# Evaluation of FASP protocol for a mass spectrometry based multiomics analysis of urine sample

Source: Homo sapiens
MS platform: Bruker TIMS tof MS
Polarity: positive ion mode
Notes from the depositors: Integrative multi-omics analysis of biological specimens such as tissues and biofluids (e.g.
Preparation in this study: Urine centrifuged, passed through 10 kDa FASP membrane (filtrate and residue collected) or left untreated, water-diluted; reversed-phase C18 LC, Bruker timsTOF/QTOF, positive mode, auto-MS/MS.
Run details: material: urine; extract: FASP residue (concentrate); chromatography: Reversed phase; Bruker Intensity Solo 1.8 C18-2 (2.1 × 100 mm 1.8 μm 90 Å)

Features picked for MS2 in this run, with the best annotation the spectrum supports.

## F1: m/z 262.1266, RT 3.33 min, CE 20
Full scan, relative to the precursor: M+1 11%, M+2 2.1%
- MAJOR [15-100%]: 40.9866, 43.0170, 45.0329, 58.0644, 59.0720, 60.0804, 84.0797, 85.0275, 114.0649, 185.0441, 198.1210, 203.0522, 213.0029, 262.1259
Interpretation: Fragments are those of a acylcarnitine. Mass fits CAR 4:1;O2, C11H19NO6, as [M+H]+. Only the carbons, unsaturation and extra oxygens of the chain are known.
Peak assignments: m/z 262.1259 C11H20NO6+ precursor; m/z 85.0275 C4H5O2+ loss of C7H15NO4; m/z 84.0797 C5H10N+ loss of C6H10O6; m/z 60.0804 C3H10N+; m/z 58.0644 C3H8N+; m/z 45.0329 C2H5O+; m/z 43.0170 C2H3O+

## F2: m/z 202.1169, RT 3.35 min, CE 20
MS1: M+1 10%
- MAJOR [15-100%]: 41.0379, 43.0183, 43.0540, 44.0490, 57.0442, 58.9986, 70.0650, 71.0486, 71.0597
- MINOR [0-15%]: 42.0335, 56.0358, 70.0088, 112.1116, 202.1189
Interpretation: C8H16N3O3+; most likely C8H15N3O3 as [M+H]+. No structure assigned. Likely class: Carboxylic acids and derivatives. (p = 0.95).
Possible structures for C8H15N3O3 [M+H]+ (probability): 2-Oxo-5-(3,3-dimethylguanidine-1-yl)pentanoic acid, CN(C)C(N)=NCCCC(=O)C(=O)O 34%; 5-(3,3'-dimethylguanidino)-2-oxopentanoate, CN=C(NC)NCCCC(=O)C(=O)O 26%; CN(C)NC=NCCCC(=O)C(=O)O 5%; other 35%
Peak assignments: m/z 202.1189 C8H16N3O3+ precursor; m/z 112.1116 C7H14N+ loss of CH2N2O3; m/z 71.0597 C3H7N2+ loss of C5H9NO3; m/z 71.0486 C4H7O+ loss of C4H9N3O2; m/z 70.0650 C4H8N+ loss of C4H8N2O3; m/z 57.0442 C2H5N2+ loss of C6H11NO3; m/z 44.0490 C2H6N+ loss of C6H10N2O3; m/z 43.0540 C3H7+ loss of C5H9N3O3; m/z 43.0183 C2H3O+ loss of C6H13N3O2; m/z 42.0335 C2H4N+ loss of C6H12N2O3; m/z 41.0379 C3H5+ loss of C5H11N3O3

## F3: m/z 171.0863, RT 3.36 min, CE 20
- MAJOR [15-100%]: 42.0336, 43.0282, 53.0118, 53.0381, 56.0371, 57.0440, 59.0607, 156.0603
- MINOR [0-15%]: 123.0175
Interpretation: Ion formula C6H11N4O2+; adduct and structure open. Likely class: Diazines. (p = 0.98).
Peak assignments: m/z 59.0607 C2H7N2+ loss of C4H4N2O2; m/z 57.0440 C2H5N2+ loss of C4H6N2O2; m/z 53.0381 C4H5+ loss of C2H6N4O2; m/z 42.0336 C2H4N+ loss of C4H7N3O2

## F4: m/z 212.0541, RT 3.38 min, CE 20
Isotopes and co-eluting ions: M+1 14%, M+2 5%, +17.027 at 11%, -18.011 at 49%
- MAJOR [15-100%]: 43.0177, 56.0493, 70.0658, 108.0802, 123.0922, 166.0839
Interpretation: Ion formula C9H10NO5+; adduct and structure open. Possibly formed in the source. (p = 0.96).
Peak assignments: m/z 56.0493 C3H6N+ loss of C6H4O5; m/z 43.0177 C2H3O+ loss of C7H7NO4

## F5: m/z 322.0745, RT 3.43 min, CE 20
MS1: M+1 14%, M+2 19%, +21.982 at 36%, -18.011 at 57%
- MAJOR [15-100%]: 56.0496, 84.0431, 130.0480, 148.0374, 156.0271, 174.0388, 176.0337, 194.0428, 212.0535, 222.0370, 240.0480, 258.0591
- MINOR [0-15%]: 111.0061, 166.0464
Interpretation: C11H16NO10+; most likely C11H15NO10 as [M+H]+. No structure assigned. Likely class: Carboxylic acids and derivatives. (p = 0.96).
Possible structures for C11H15NO10 [M+H]+ (probability): O=C(O)CCC(NC(=O)CC(O)(CC(=O)O)C(=O)O)C(=O)O 30%; O=C(O)CCC(NC(=O)C(O)(CC(=O)O)CC(=O)O)C(=O)O 23%; NC(CCC(=O)O)C(=O)OC(CC(=O)O)(CC(=O)O)C(=O)O 5%; other 42%
Peak assignments: m/z 258.0591 C10H12NO7+ loss of CH2O2 + H2O; m/z 240.0480 C10H10NO6+ loss of CH6O4; m/z 212.0535 C9H10NO5+ loss of C2H6O5; m/z 194.0428 C9H8NO4+ loss of C2H8O6; m/z 176.0337 C9H6NO3+ loss of C2H10O7; m/z 174.0388 C6H8NO5+ loss of C5H8O5; m/z 156.0271 C6H6NO4+ loss of C5H10O6; m/z 148.0374 C8H6NO2+ loss of C3H10O8; m/z 130.0480 C5H8NO3+ loss of C6H8O7; m/z 111.0061 C5H3O3+; m/z 84.0431 C4H6NO+; m/z 56.0496 C3H6N+

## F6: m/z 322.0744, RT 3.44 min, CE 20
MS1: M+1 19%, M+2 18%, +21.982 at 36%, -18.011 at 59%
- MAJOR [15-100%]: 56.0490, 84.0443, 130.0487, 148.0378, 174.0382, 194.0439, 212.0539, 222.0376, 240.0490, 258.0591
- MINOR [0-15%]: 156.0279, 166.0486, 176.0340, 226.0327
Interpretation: C11H16NO10+; most likely C11H15NO10 as [M+H]+. No structure assigned. (p = 0.97).
Possible structures for C11H15NO10 [M+H]+ (probability): O=C(O)CCC(NC(=O)CC(O)(CC(=O)O)C(=O)O)C(=O)O 30%; O=C(O)CCC(NC(=O)C(O)(CC(=O)O)CC(=O)O)C(=O)O 23%; NC(CCC(=O)O)C(=O)OC(CC(=O)O)(CC(=O)O)C(=O)O 5%; other 42%
Peak assignments: m/z 258.0591 C10H12NO7+ loss of CH2O2 + H2O; m/z 240.0490 C10H10NO6+ loss of CH6O4; m/z 226.0327 C9H8NO6+ loss of C2H8O4; m/z 222.0376 C10H8NO5+ loss of CH8O5; m/z 212.0539 C9H10NO5+ loss of C2H6O5; m/z 194.0439 C9H8NO4+ loss of C2H8O6; m/z 174.0382 C6H8NO5+ loss of C5H8O5; m/z 166.0486 C8H8NO3+ loss of C3H8O7; m/z 156.0279 C6H6NO4+ loss of C5H10O6; m/z 148.0378 C8H6NO2+ loss of C3H10O8; m/z 130.0487 C5H8NO3+ loss of C6H8O7; m/z 84.0443 C4H6NO+; m/z 56.0490 C3H6N+

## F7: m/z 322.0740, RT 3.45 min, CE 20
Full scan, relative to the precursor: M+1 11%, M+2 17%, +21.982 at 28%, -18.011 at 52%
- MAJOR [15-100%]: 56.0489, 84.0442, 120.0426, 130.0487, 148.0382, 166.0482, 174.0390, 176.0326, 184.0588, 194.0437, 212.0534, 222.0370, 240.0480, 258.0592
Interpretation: C11H16NO10+; most likely C11H15NO10 as [M+H]+. No structure assigned. Likely class: Carboxylic acids and derivatives. (p = 0.96).
Possible structures for C11H15NO10 [M+H]+ (probability): O=C(O)CCC(NC(=O)CC(O)(CC(=O)O)C(=O)O)C(=O)O 30%; O=C(O)CCC(NC(=O)C(O)(CC(=O)O)CC(=O)O)C(=O)O 23%; NC(CCC(=O)O)C(=O)OC(CC(=O)O)(CC(=O)O)C(=O)O 5%; other 42%
Peak assignments: m/z 258.0592 C10H12NO7+ loss of CH2O2 + H2O; m/z 240.0480 C10H10NO6+ loss of CH6O4; m/z 212.0534 C9H10NO5+ loss of C2H6O5; m/z 194.0437 C9H8NO4+ loss of C2H8O6; m/z 184.0588 C8H10NO4+ loss of C3H6O6; m/z 176.0326 C9H6NO3+ loss of C2H10O7; m/z 174.0390 C6H8NO5+ loss of C5H8O5; m/z 166.0482 C8H8NO3+ loss of C3H8O7; m/z 148.0382 C8H6NO2+ loss of C3H10O8; m/z 130.0487 C5H8NO3+ loss of C6H8O7; m/z 120.0426 C7H6NO+; m/z 84.0442 C4H6NO+; m/z 56.0489 C3H6N+

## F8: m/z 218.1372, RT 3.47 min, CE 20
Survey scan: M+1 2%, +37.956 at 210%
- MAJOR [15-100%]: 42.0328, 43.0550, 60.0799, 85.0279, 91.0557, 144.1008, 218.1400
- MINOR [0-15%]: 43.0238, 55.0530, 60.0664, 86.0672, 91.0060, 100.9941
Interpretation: Ion formula C10H20NO4+; adduct and structure open. (p = 0.96).
Peak assignments: m/z 144.1008 C7H14NO2+ loss of C3H6O2; m/z 85.0279 C4H5O2+ loss of C6H15NO2; m/z 60.0799 C3H10N+ loss of C7H10O4; m/z 55.0530 C4H7+ loss of C6H13NO4; m/z 42.0328 C2H4N+ loss of C8H16O4

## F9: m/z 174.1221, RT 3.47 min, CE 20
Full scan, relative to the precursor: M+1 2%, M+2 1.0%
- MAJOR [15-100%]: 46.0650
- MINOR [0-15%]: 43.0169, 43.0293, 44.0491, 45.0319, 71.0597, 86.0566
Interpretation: C7H16N3O2+; most likely C7H15N3O2 as [M+H]+. No structure assigned. (p = 0.91).
Possible structures for C7H15N3O2 [M+H]+ (probability): 4-[[amino(dimethylamino)methylidene]amino]butanoic acid, CN(C)C(N)=NCCCC(=O)O 39%; other 61%
Peak assignments: m/z 71.0597 C3H7N2+ loss of C4H9NO2; m/z 46.0650 C2H8N+ loss of C5H8N2O2; m/z 44.0491 C2H6N+ loss of C5H10N2O2; m/z 43.0169 C2H3O+ loss of C5H13N3O

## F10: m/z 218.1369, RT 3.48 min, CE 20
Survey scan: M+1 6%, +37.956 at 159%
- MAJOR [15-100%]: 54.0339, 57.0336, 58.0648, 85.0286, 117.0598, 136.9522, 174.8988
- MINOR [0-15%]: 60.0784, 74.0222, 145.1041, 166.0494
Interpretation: Ion formula C10H20NO4+; adduct and structure open. (p = 0.99).
Peak assignments: m/z 85.0286 C4H5O2+ loss of C6H15NO2; m/z 74.0222 C2H4NO2+ loss of C8H16O2; m/z 58.0648 C3H8N+ loss of C7H12O4; m/z 57.0336 C3H5O+ loss of C7H15NO3; m/z 54.0339 C3H4N+ loss of C7H16O4

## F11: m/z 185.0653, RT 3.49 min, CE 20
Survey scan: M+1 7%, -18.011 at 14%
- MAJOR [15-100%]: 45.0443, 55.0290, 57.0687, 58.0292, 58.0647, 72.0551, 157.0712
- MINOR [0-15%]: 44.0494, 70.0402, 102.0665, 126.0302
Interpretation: Best ion formula, uncertain: C6H9N4O3+. (p = 0.79).
Peak assignments: m/z 157.0712 C5H9N4O2+ loss of CO; m/z 58.0647 C3H8N+ loss of C3HN3O3; m/z 58.0292 C2H4NO+ loss of C4H5N3O2; m/z 57.0687 C4H9+ loss of C2N4O3; m/z 55.0290 C2H3N2+ loss of C4H6N2O3; m/z 44.0494 C2H6N+ loss of C4H3N3O3

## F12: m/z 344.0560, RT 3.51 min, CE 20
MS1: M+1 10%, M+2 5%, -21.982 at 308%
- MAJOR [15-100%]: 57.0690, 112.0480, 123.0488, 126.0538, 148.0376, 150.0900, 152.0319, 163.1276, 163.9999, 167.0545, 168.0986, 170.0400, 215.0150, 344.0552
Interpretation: C11H15NNaO10+; most likely C11H15NO10 as [M+Na]+. No structure assigned. Likely class: Carboxylic acids and derivatives. Another ion of the same compound would help confirm this. (p = 0.92).
Peak assignments: m/z 344.0552 C11H15NNaO10+ precursor; m/z 215.0150 C6H8NaO7+ loss of C5H7NO3; m/z 167.0545 C5H11O6+ loss of C6H4NNaO4; m/z 148.0376 C8H6NO2+ loss of C3H9NaO8; m/z 126.0538 C6H8NO2+; m/z 57.0690 C4H9+

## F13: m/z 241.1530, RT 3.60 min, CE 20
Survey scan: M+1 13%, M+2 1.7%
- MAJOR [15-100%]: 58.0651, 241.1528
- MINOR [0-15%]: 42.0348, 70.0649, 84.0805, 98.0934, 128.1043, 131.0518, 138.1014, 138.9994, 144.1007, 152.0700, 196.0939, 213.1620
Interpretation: Ion formula C12H21N2O3+; adduct and structure open. Likely class: Carboxylic acids and derivatives. (p = 1.00).
Possible structures (probability): N,N-dimethyl-prolyl-proline, C[N+]1(C)CCCC1C(=O)N1CCCC1C(=O)O as [M]+ 30%; CN(C)CCC=CC(=O)N1CCCC1C(=O)O as [M+H]+ (in silico) 3%; other 67%
Peak assignments: m/z 241.1528 C12H21N2O3+ precursor; m/z 152.0700 C8H10NO2+ loss of C4H11NO; m/z 144.1007 C7H14NO2+ loss of C5H7NO; m/z 84.0805 C5H10N+ loss of C7H11NO3; m/z 70.0649 C4H8N+ loss of C8H13NO3; m/z 58.0651 C3H8N+ loss of C9H13NO3

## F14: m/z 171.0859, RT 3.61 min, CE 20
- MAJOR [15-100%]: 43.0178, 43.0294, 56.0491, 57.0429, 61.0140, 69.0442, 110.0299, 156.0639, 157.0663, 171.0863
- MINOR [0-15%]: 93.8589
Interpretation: Ion formula C6H11N4O2+; adduct and structure open. (p = 0.95).
Peak assignments: m/z 171.0863 C6H11N4O2+ precursor; m/z 156.0639 C5H8N4O2+•; m/z 69.0442 C3H5N2+ loss of C3H6N2O2; m/z 56.0491 C3H6N+ loss of C3H5N3O2; m/z 43.0178 C2H3O+ loss of C4H8N4O

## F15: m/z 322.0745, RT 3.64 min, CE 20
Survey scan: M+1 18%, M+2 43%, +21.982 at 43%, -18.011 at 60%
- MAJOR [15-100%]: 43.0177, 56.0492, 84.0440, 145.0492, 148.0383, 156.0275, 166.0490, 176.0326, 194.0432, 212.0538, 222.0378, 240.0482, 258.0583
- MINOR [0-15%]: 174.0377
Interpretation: C11H16NO10+; most likely C11H15NO10 as [M+H]+. No structure assigned. Likely class: Carboxylic acids and derivatives. (p = 0.97).
Possible structures for C11H15NO10 [M+H]+ (probability): O=C(O)CCC(NC(=O)CC(O)(CC(=O)O)C(=O)O)C(=O)O 10%; O=C(O)CCC(NC(=O)C(O)(CC(=O)O)CC(=O)O)C(=O)O 7%; other 83%
Peak assignments: m/z 258.0583 C10H12NO7+ loss of CH2O2 + H2O; m/z 240.0482 C10H10NO6+ loss of CH6O4; m/z 222.0378 C10H8NO5+ loss of CH8O5; m/z 212.0538 C9H10NO5+ loss of C2H6O5; m/z 194.0432 C9H8NO4+ loss of C2H8O6; m/z 176.0326 C9H6NO3+ loss of C2H10O7; m/z 174.0377 C6H8NO5+ loss of C5H8O5; m/z 166.0490 C8H8NO3+ loss of C3H8O7; m/z 156.0275 C6H6NO4+ loss of C5H10O6; m/z 148.0383 C8H6NO2+ loss of C3H10O8; m/z 145.0492 C6H9O4+ loss of C5H7NO6; m/z 84.0440 C4H6NO+; m/z 56.0492 C3H6N+; m/z 43.0177 C2H3O+

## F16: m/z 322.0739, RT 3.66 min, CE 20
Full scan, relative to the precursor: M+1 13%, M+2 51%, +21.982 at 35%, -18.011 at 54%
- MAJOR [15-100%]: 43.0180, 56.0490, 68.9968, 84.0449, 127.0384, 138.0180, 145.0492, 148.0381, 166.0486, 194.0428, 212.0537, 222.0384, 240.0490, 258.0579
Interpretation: C11H16NO10+; most likely C11H15NO10 as [M+H]+. No structure assigned. Likely class: Carboxylic acids and derivatives. (p = 0.97).
Possible structures for C11H15NO10 [M+H]+ (probability): O=C(O)CCC(NC(=O)CC(O)(CC(=O)O)C(=O)O)C(=O)O 10%; O=C(O)CCC(NC(=O)C(O)(CC(=O)O)CC(=O)O)C(=O)O 7%; other 83%
Peak assignments: m/z 240.0490 C10H10NO6+ loss of CH6O4; m/z 222.0384 C10H8NO5+ loss of CH8O5; m/z 212.0537 C9H10NO5+ loss of C2H6O5; m/z 194.0428 C9H8NO4+ loss of C2H8O6; m/z 166.0486 C8H8NO3+ loss of C3H8O7; m/z 148.0381 C8H6NO2+ loss of C3H10O8; m/z 145.0492 C6H9O4+ loss of C5H7NO6; m/z 138.0180 C6H4NO3+ loss of C5H12O7; m/z 127.0384 C6H7O3+ loss of C5H9NO7; m/z 68.9968 C3HO2+; m/z 56.0490 C3H6N+; m/z 43.0180 C2H3O+

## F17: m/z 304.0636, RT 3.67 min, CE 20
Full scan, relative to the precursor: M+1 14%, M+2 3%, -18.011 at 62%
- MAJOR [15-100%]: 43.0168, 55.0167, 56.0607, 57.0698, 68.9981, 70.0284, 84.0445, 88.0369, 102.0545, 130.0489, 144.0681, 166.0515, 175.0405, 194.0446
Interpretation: Ion formula C11H14NO9+; adduct and structure open. Another ion of the same compound would help confirm this. (p = 0.96).
Peak assignments: m/z 130.0489 C5H8NO3+ loss of C6H6O6; m/z 102.0545 C4H8NO2+; m/z 84.0445 C4H6NO+; m/z 70.0284 C3H4NO+; m/z 57.0698 C4H9+; m/z 55.0167 C3H3O+; m/z 43.0168 C2H3O+

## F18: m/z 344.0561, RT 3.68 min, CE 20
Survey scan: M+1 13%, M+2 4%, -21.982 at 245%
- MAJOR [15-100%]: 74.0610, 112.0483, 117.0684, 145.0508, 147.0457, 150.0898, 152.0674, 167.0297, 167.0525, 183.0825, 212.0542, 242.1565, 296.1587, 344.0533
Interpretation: C11H15NNaO10+; most likely C11H15NO10 as [M+Na]+. No structure assigned. Likely class: Carboxylic acids and derivatives. Another ion of the same compound would help confirm this. (p = 0.92).
Peak assignments: m/z 344.0533 C11H15NNaO10+ precursor; m/z 212.0542 C9H10NO5+ loss of C2H5NaO5; m/z 167.0297 C6H8NaO4+ loss of C5H7NO6; m/z 152.0674 C6H11NNaO2+ loss of C5H4O8; m/z 145.0508 C9H7NO+•; m/z 117.0684 C9H9+

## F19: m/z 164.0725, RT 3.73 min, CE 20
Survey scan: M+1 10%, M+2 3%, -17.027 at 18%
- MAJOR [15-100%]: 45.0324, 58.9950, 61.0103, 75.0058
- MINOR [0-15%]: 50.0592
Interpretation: Ion formula C6H14NO2S+; adduct and structure open. (p = 0.90).
Peak assignments: m/z 61.0103 C2H5S+ loss of C4H9NO2; m/z 58.9950 C2H3S+ loss of C4H11NO2; m/z 45.0324 C2H5O+ loss of C4H9NOS

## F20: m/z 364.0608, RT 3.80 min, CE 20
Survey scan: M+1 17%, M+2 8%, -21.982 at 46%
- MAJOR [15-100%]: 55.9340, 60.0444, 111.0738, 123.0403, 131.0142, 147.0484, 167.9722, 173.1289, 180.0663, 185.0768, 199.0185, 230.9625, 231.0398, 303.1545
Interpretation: Unassigned.

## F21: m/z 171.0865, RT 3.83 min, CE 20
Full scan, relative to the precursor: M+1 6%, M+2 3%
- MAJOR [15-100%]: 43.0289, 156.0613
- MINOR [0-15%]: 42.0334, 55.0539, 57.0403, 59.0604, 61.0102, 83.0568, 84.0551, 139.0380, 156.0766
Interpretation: Ion formula C6H11N4O2+; adduct and structure open. Likely class: Diazines. (p = 0.99).
Peak assignments: m/z 84.0551 C3H6N3+ loss of C3H5NO2; m/z 59.0604 C2H7N2+ loss of C4H4N2O2; m/z 55.0539 C4H7+ loss of C2H4N4O2; m/z 42.0334 C2H4N+ loss of C4H7N3O2

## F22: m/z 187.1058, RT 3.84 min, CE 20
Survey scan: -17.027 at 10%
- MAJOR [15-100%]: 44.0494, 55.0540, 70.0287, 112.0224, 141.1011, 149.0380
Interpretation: C8H15N2O3+; most likely C8H14N2O3 as [M+H]+. No structure assigned. (p = 0.78).
Peak assignments: m/z 141.1011 C7H13N2O+ loss of CH2O2; m/z 70.0287 C3H4NO+ loss of C5H11NO2; m/z 55.0540 C4H7+ loss of C4H8N2O3; m/z 44.0494 C2H6N+ loss of C6H9NO3

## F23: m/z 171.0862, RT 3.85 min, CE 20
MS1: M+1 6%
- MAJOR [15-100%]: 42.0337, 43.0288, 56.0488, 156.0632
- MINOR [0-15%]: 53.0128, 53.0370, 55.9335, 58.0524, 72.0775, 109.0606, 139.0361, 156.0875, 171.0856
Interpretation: Ion formula C6H11N4O2+; adduct and structure open. Likely class: Diazines. (p = 0.99).
Peak assignments: m/z 171.0856 C6H11N4O2+ precursor; m/z 156.0632 C5H8N4O2+•; m/z 139.0361 C5H5N3O2+•; m/z 56.0488 C3H6N+ loss of C3H5N3O2; m/z 53.0128 C2HN2+ loss of C4H10N2O2; m/z 42.0337 C2H4N+ loss of C4H7N3O2

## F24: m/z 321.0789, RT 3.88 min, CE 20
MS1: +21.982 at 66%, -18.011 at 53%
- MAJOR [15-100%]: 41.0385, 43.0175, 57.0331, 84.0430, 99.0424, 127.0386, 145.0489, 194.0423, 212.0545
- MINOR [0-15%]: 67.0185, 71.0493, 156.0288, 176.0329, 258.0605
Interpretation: Ion formula C12H17O10+; adduct and structure open. (p = 0.95).
Peak assignments: m/z 145.0489 C6H9O4+ loss of C6H8O6; m/z 127.0386 C6H7O3+ loss of C6H10O7; m/z 99.0424 C5H7O2+; m/z 71.0493 C4H7O+; m/z 57.0331 C3H5O+; m/z 43.0175 C2H3O+; m/z 41.0385 C3H5+

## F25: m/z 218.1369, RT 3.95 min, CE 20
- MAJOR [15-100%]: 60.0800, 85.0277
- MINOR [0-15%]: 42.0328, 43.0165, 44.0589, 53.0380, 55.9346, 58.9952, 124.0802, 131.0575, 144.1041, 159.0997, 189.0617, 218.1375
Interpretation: Ion formula C10H20NO4+; adduct and structure open. (p = 0.99).
Peak assignments: m/z 218.1375 C10H20NO4+ precursor; m/z 159.0997 C8H15O3+ loss of C2H5NO; m/z 85.0277 C4H5O2+ loss of C6H15NO2; m/z 60.0800 C3H10N+ loss of C7H10O4; m/z 53.0380 C4H5+ loss of C6H15NO4; m/z 42.0328 C2H4N+ loss of C8H16O4

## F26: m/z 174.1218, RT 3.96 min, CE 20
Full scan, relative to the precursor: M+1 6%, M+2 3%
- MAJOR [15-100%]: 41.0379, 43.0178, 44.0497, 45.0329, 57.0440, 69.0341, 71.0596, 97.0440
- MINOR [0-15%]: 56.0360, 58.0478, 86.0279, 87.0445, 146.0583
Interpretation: Ion formula C7H16N3O2+; adduct and structure open. (p = 0.97).
Peak assignments: m/z 71.0596 C3H7N2+ loss of C4H9NO2; m/z 57.0440 C2H5N2+ loss of C5H11NO2; m/z 45.0329 C2H5O+ loss of C5H11N3O; m/z 44.0497 C2H6N+ loss of C5H10N2O2; m/z 43.0178 C2H3O+ loss of C5H13N3O; m/z 41.0379 C3H5+ loss of C4H11N3O2

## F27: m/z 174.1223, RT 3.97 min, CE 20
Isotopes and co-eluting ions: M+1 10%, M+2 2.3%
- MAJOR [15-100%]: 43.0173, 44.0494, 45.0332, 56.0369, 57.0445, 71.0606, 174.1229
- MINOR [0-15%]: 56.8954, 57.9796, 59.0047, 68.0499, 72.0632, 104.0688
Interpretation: Ion formula C7H16N3O2+; adduct and structure open. (p = 0.97).
Peak assignments: m/z 174.1229 C7H16N3O2+ precursor; m/z 71.0606 C3H7N2+ loss of C4H9NO2; m/z 68.0499 C4H6N+ loss of C3H10N2O2; m/z 57.0445 C2H5N2+ loss of C5H11NO2; m/z 45.0332 C2H5O+ loss of C5H11N3O; m/z 44.0494 C2H6N+ loss of C5H10N2O2; m/z 43.0173 C2H3O+ loss of C5H13N3O

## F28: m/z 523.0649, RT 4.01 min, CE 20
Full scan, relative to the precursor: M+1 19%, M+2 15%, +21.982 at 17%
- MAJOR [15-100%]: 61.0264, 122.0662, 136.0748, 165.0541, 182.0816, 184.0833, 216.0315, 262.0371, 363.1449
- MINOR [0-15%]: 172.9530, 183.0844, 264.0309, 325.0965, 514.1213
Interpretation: Ion formula C18H23N2O12S2+; adduct and structure open. (p = 0.99).
Peak assignments: m/z 325.0965 C15H19NO5S+•; m/z 264.0309 C12H10NO4S+; m/z 262.0371 C9H12NO6S+; m/z 216.0315 C8H10NO4S+; m/z 184.0833 C8H12N2O3+•; m/z 182.0816 C12H10N2+•; m/z 165.0541 C9H9O3+; m/z 136.0748 C8H10NO+

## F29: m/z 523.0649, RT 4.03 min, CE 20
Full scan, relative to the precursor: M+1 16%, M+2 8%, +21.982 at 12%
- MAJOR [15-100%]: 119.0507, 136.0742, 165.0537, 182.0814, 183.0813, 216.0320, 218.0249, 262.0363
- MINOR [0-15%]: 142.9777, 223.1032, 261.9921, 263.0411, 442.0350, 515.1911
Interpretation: Ion formula C18H23N2O12S2+; adduct and structure open. Likely class: Carboxylic acids and derivatives. (p = 0.99).
Peak assignments: m/z 262.0363 C9H12NO6S+; m/z 218.0249 C11H8NO2S+; m/z 165.0537 C9H9O3+; m/z 136.0742 C8H10NO+; m/z 119.0507 C5H11OS+

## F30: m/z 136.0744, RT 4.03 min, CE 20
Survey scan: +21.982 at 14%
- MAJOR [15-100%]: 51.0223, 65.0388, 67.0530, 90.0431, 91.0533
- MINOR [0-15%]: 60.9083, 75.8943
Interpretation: Ion formula C8H10NO+; adduct and structure open. (p = 1.00).
Peak assignments: m/z 91.0533 C7H7+ loss of CH3NO; m/z 67.0530 C5H7+ loss of C3H3NO; m/z 65.0388 C5H5+ loss of C3H5NO; m/z 51.0223 C4H3+ loss of C4H7NO

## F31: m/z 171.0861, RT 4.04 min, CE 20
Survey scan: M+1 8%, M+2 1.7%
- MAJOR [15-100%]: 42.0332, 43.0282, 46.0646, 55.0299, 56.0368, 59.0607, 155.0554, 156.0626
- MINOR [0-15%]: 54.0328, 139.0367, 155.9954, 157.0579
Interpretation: Ion formula C6H11N4O2+; adduct and structure open. Likely class: Diazines. (p = 0.98).
Peak assignments: m/z 156.0626 C5H8N4O2+•; m/z 155.0554 C5H7N4O2+ loss of CH4; m/z 139.0367 C5H5N3O2+•; m/z 59.0607 C2H7N2+ loss of C4H4N2O2; m/z 54.0328 C3H4N+ loss of C3H7N3O2; m/z 46.0646 C2H8N+ loss of C4H3N3O2; m/z 42.0332 C2H4N+ loss of C4H7N3O2

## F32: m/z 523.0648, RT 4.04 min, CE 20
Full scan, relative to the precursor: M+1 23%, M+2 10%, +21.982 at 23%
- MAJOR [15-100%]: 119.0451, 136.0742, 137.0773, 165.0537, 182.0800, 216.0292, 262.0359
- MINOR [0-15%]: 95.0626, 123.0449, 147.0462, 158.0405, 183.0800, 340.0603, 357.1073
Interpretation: Ion formula C18H23N2O12S2+; adduct and structure open. Likely class: Carboxylic acids and derivatives. (p = 0.99).
Peak assignments: m/z 340.0603 C11H16O12+•; m/z 262.0359 C9H12NO6S+; m/z 183.0800 C13H11O+; m/z 182.0800 C9H12NO3+; m/z 165.0537 C9H9O3+; m/z 147.0462 C6H11O2S+; m/z 136.0742 C8H10NO+; m/z 119.0451 C3H7N2O3+

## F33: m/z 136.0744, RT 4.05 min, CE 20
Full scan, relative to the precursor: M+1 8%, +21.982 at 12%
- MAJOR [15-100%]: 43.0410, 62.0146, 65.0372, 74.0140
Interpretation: Ion formula C8H10NO+; adduct and structure open. (p = 0.97).
Peak assignments: m/z 65.0372 C5H5+ loss of C3H5NO
